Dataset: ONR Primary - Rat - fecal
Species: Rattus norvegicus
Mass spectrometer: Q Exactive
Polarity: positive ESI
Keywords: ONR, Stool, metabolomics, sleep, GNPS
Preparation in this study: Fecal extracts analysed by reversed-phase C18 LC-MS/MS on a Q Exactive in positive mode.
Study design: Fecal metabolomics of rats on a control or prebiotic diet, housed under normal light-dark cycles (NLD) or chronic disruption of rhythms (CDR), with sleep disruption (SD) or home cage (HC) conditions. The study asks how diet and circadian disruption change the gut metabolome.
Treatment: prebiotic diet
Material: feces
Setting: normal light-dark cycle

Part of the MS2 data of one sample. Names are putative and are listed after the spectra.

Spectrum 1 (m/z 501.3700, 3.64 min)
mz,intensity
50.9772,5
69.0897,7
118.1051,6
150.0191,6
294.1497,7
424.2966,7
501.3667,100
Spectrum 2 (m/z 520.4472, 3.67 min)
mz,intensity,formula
72.0812,62,C4H10N+
86.9857,3,
112.0760,6,C6H10NO+
228.9867,3,
319.0167,3,
414.3353,8,
432.3477,38,C27H46NO3+ loss of C4H12N2
433.3516,5,
449.3749,5,C27H49N2O3+ loss of C4H9N
498.1698,3,
503.4198,26,C31H55N2O3+ loss of NH3
520.4471,100,precursor
Spectrum 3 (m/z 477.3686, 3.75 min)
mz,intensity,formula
72.0811,28,C4H10N+
81.0701,1,C6H9+
84.0443,1,
89.1073,3,C4H13N2+
95.0856,3,C7H11+
107.0858,1,C8H11+
109.1010,1,C8H13+
126.0914,13,C7H12NO+
147.1173,1,
157.1011,1,
159.1171,2,C12H15+
213.1641,1,C16H21+
253.1940,1,
269.1907,1,
307.2434,1,
325.2529,1,
424.3222,2,C28H42NO2+ loss of 2 H2O + NH3
442.3342,3,
459.3580,3,C28H47N2O3+ loss of H2O
460.3429,28,C28H46NO4+ loss of NH3
461.3460,4,
477.3689,100,precursor
Spectrum 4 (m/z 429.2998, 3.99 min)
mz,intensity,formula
81.0703,34,C6H9+
95.0856,33,C7H11+
101.0603,18,
107.0860,20,C8H11+
109.1018,17,C8H13+
113.0968,20,
121.1018,20,C9H13+
131.0862,18,C10H11+
145.1018,19,C11H13+
147.1174,19,C11H15+
157.1013,32,C12H13+
159.1165,33,C12H15+
161.1337,21,
173.1325,28,C13H17+
185.1338,18,
199.1497,19,
211.1486,16,C16H19+
253.1961,25,
365.2866,23,
383.2996,17,
411.2894,100,C27H39O3+ loss of H2O
412.2952,18,
Spectrum 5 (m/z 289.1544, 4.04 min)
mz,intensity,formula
57.0705,10,C4H9+
81.0700,2,
85.0649,4,C5H9O+
90.9768,25,
95.0857,7,
109.1017,2,
121.1014,3,
123.1170,2,
130.0655,7,C9H8N+
135.1169,3,
146.0600,17,C9H8NO+
159.0921,36,C10H11N2+
159.1165,2,
173.1329,3,
188.0708,100,C11H10NO2+
189.0740,9,
201.1638,2,
205.0974,35,C11H13N2O2+ loss of C5H8O
220.9358,6,
243.1493,6,C15H19N2O+ loss of CH2O2
243.1734,3,
243.2110,13,
Spectrum 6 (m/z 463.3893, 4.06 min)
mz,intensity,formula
70.0656,4,C4H8N+
72.0812,38,C4H10N+
89.1078,10,C4H13N2+
91.9134,7,
119.0859,5,C9H11+
157.1040,4,
159.1170,6,C12H15+
161.1326,5,C12H17+
427.3701,18,C28H47N2O+ loss of 2 H2O
428.3559,20,
445.3804,35,C28H49N2O2+ loss of H2O
446.3679,8,
463.3893,100,precursor
Spectrum 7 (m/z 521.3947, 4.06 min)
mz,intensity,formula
72.0448,2,
72.0811,14,C4H10N+
113.1074,4,
114.0914,73,C6H12NO+
131.1180,100,C6H15N2O+
132.1210,3,
148.0605,2,
159.1169,2,
161.1326,2,
175.1121,2,
199.1482,2,
213.1611,3,
319.2420,2,
337.2521,5,
444.3494,2,
467.3630,11,C30H47N2O2+ loss of 3 H2O
468.3678,2,
485.3737,19,C30H49N2O3+ loss of 2 H2O
486.3759,4,
503.3845,10,C30H51N2O4+ loss of H2O
504.3884,2,
521.3882,3,
Spectrum 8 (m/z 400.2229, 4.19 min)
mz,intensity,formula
54.0093,4,
59.0431,4,
72.9677,5,
81.0700,6,C6H9+
110.0715,63,C5H8N3+
137.1419,6,
141.9313,6,
149.0962,98,C10H13O+
156.0771,100,C6H10N3O2+
172.8165,5,
201.1282,6,C14H17O+
220.2703,5,
245.1536,36,C16H21O2+
252.1345,21,C12H18N3O3+
264.1332,12,
302.2842,9,
354.2191,11,C21H28N3O2+ loss of CH2O2
354.6758,6,
392.1806,6,
400.2227,70,precursor
Spectrum 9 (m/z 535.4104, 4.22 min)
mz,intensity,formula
69.0704,1,
72.0446,3,
86.0966,29,C5H12N+
107.0856,1,
128.1071,33,C7H14NO+
145.1337,100,C7H17N2O+
146.1374,3,
147.1167,1,
159.1168,2,
161.1328,2,
175.1119,2,
189.1277,2,
213.1642,2,
227.1763,2,
319.2414,2,
337.2535,4,
481.3787,9,C31H49N2O2+ loss of 3 H2O
499.3900,23,C31H51N2O3+ loss of 2 H2O
500.3951,3,
517.4007,10,C31H53N2O4+ loss of H2O
518.4025,2,
535.4110,5,precursor
Spectrum 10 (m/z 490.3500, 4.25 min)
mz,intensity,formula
56.0502,1,C3H6N+
100.0758,100,C5H10NO+
101.0598,5,C5H9O2+
101.0795,1,
107.0857,1,C8H11+
118.0863,18,C5H12NO2+
145.1022,2,C11H13+
159.1176,1,C12H15+
161.1331,2,C12H17+
165.1320,1,
173.1335,1,C13H17+
174.8902,1,
175.1478,1,C13H19+
200.1281,1,C10H18NO3+
337.2531,2,
469.2471,1,
472.3381,4,
485.4261,1,
Spectrum 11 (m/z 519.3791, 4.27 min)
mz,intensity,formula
72.0811,39,C4H10N+
81.0701,10,C6H9+
95.0857,21,C7H11+
107.0859,9,C8H11+
109.1014,10,C8H13+
113.1074,38,
114.0915,89,C6H12NO+
131.1180,100,C6H15N2O+
145.1011,9,C11H13+
157.1014,12,C12H13+
159.1173,11,C12H15+
197.1322,9,C15H17+
199.1485,11,C15H19+
211.1481,9,C16H19+
213.1634,10,C16H21+
253.1954,14,
307.2418,20,
335.2369,17,
353.2482,10,
483.3586,45,C30H47N2O3+ loss of 2 H2O
501.3686,41,C30H49N2O4+ loss of H2O
519.3796,88,precursor
Spectrum 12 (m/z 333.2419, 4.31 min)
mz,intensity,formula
81.0703,11,C6H9+
93.0699,8,C7H9+
95.0855,15,C7H11+
107.0857,14,C8H11+
119.0858,7,C9H11+
121.1014,10,C9H13+
133.1014,7,C10H13+
135.1169,13,C10H15+
145.1016,7,C11H13+
147.1170,8,C11H15+
149.1327,20,C11H17+
159.1168,10,C12H15+
161.1327,8,
197.1323,7,
251.1644,7,
255.2101,9,C19H27+ loss of C2H6O3
269.1899,15,
279.2108,11,C21H27+ loss of 3 H2O
287.2004,14,
297.2202,11,
315.2325,12,C21H31O2+ loss of H2O
333.2430,100,precursor

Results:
1 (501.3700): Not annotated.
2 (520.4472): Ion C31H58N3O3+, likely [M+H]+ of C31H57N3O3; structure open.
Possible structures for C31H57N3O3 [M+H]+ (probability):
CC(CCC(=O)NCCCNCCCCN)C1CCC2C3CC(O)C4CC(O)CCC4(C)C3CCC12C (in silico), p=0.13
CC(CCC(=O)NCCCCNCCCN)C1CCC2C3CCC4CC(O)CCC4(C)C3CC(O)C12C (in silico), p=0.06
CC(CCC(=O)NCCCNCCCCN)C1CCC2C3C(O)CC4CC(O)CCC4(C)C3CCC12C (in silico), p=0.03
not listed, p=0.78
3 (477.3686): Ion C28H49N2O4+, likely [M+H]+ of C28H48N2O4; structure open.
Possible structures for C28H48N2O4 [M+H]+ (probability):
CC(CCC(=O)NCCCCN)C1CCC2C3C(=O)C(O)C4CC(O)CCC4(C)C3CCC12C (in silico), p=0.11
CC(CCC(=O)NCCCCN)C1CCC2C3C(O)CC4CC(=O)CCC4(C)C3CC(O)C12C (in silico), p=0.05
not listed, p=0.84
4 (429.2998): Level 3: related to the [M+H]+ ion of 9-acetyl-17-hydroxy-10,14-dimethyl-20-oxahexacyclo[11.9.0.0<2,10>.0<4,9>.0<14, 19>.0<19,21>]docosane, CC(=O)C12CCCCC1CC1C3CC4OC45CC(O)CCC5(C)C3CCC12C, with +C2H2O (+42.0106 Da). 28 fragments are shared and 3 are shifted. Likely C27H40O4, observed as [M+H]+. Treat the relationship as a lead only.
5 (289.1544): [M+H]+ of C16H20N2O3. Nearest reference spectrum Trp-C5:0, CCCCC(=O)NC(Cc1c[nH]c2ccccc12)C(=O)O; the fit is partial, so an isomer is as likely.
6 (463.3893): Ion C28H51N2O3+, likely [M+H]+ of C28H50N2O3; structure open. Likely class: Steroids and steroid derivatives.
7 (521.3947): Ion C30H53N2O5+, likely [M+H]+ of C30H52N2O5; structure open. Likely class: Steroids and steroid derivatives.
8 (400.2229): Ion C22H30N3O4+, likely [M+H]+ of C22H29N3O4; structure open. Likely class: Carboxylic acids and derivatives.
Possible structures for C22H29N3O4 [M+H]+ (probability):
Cc1cc(C)c2c(c1C)OC(C)(CCC(=O)NC(Cc1cnc[nH]1)C(=O)O)CC2 (in silico), p=0.15
not listed, p=0.85
9 (535.4104): Ion C31H55N2O5+, likely [M+H]+ of C31H54N2O5; structure open. Likely class: Steroids and steroid derivatives.
Possible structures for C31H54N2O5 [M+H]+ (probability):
CC(=O)NCCCCCNC(=O)CCC(C)C1CCC2C3C(O)C(O)C4CC(O)CCC4(C)C3CCC12C (in silico), p=0.20
not listed, p=0.80
10 (490.3500): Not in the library, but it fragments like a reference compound (CC(CCC(=O)NCCCCC(=O)O)C1CCC2C3C(O)CC4CC(O)CCC4(C)C3CCC12C) offset by -2.0157 = -H2. (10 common, 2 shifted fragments) Likely C29H47NO5, observed as [M+H]+. The formula is firmer than the structure.
11 (519.3791): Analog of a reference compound (CC(=O)NCCCCNC1CCC2(C)C(C1)CC(O)C1C2CC(O)C2(C)C(C(C)CCC(=O)O)CCC12); mass difference -2.0157, -H2. 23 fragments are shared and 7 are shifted. That gives C30H50N2O5 ([M+H]+). The formula is firmer than the structure.
12 (333.2419): [M+H]+ of C21H32O3. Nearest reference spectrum Alfaxalone, CC(=O)C1CCC2C3CCC4CC(O)CCC4(C)C3C(=O)CC12C; the fit is partial, so an isomer is as likely. Compound class: Lipids and lipid-like molecules / Steroids and steroid derivatives.
